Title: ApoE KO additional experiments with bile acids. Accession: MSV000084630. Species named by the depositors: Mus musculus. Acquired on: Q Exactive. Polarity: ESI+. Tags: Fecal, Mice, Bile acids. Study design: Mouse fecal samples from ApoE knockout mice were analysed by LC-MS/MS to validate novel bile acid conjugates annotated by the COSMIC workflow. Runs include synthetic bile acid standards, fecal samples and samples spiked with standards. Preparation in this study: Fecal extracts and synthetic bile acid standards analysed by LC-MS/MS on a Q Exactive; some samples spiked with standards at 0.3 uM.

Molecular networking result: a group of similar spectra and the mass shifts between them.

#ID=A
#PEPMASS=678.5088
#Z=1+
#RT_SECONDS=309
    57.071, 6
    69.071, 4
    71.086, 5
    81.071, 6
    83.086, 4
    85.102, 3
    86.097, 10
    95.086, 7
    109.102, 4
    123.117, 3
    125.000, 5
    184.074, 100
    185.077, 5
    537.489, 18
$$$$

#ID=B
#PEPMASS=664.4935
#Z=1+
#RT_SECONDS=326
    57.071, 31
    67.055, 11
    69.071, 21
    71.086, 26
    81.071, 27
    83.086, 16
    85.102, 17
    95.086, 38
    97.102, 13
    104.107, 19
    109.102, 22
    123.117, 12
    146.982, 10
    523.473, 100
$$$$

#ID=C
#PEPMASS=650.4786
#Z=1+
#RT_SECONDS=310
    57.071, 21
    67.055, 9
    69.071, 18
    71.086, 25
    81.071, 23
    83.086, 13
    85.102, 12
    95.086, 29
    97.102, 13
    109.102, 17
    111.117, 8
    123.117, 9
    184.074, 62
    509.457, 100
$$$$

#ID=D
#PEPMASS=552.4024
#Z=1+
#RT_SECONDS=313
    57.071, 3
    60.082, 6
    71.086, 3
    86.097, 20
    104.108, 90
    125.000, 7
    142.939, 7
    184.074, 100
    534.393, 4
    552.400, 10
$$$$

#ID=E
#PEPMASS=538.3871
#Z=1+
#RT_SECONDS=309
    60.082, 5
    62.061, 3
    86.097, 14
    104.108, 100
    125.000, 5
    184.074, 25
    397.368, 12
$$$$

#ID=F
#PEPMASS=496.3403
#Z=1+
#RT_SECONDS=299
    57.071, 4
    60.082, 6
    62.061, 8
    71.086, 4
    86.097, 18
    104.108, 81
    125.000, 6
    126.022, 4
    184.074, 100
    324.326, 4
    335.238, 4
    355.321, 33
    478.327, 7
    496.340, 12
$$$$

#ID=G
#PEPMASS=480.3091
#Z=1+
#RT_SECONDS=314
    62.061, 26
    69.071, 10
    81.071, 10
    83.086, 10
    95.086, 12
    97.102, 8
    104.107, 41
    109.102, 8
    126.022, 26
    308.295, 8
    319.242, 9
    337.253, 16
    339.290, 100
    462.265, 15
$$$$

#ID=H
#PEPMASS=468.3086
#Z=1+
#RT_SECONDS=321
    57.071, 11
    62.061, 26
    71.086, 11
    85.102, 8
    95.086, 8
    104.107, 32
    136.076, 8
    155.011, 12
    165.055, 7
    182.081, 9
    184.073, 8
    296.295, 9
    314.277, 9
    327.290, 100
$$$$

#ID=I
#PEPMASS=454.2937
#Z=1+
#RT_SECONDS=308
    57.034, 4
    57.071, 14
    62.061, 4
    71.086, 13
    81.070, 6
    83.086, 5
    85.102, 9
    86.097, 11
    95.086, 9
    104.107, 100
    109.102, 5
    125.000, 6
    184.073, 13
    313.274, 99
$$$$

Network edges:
D - F: 56.062 (+C4H8)
E - F: 42.047 (+C3H6)
F - I: 42.047 (+C3H6)
A - F: 182.168 (+C12H22O)
H - I: 14.015 (+CH2)
B - I: 210.200 (+C14H26O)
G - I: 26.015 (+C2H2)
A - C: 28.030 (+C2H4)

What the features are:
D: Fragments are those of a lysophosphatidylcholine. Mass fits LPC 20:0, C28H58NO7P, as [M+H]+.
F: Fragments: 355.321 C22H43O3+, 184.074 C5H15NO4P+, 104.108 C5H14NO+. Ion formula C24H51NO7P+; adduct and structure open. Class: Glycerophospholipids. Estimated probability 1.00.
E: Main product ions: 184.074 C5H15NO4P+, 104.108 C5H14NO+. Ion formula C27H57NO7P+; adduct and structure open. Class: Glycerophospholipids. Estimated probability 1.00.
I: Main product ions: 313.274 C19H37O3+, 104.107 C5H14NO+, 71.086 C5H11+, 57.071 C4H9+. Ion formula C21H45NO7P+; adduct and structure open. Class: Glycerophospholipids. Estimated probability 1.00.
A: Ion formula C36H73NO8P+; adduct and structure open. Class: Glycerophospholipids.
H: Ion formula C22H47NO7P+; adduct and structure open. Class: Glycerophospholipids.
B: Peaks explained: 523.473 C33H63O4+, 95.086 C7H11+, 57.071 C4H9+. Ion formula C35H71NO8P+; adduct and structure open. Class: Glycerophospholipids. Estimated probability 1.00.
G: Ion formula C23H47NO7P+; adduct and structure open. Class: Glycerophospholipids.
C: Peaks explained: 509.457 C32H61O4+, 184.074 C5H15NO4P+. Ion formula C34H69NO8P+; adduct and structure open. Class: Glycerophospholipids. Estimated probability 1.00.
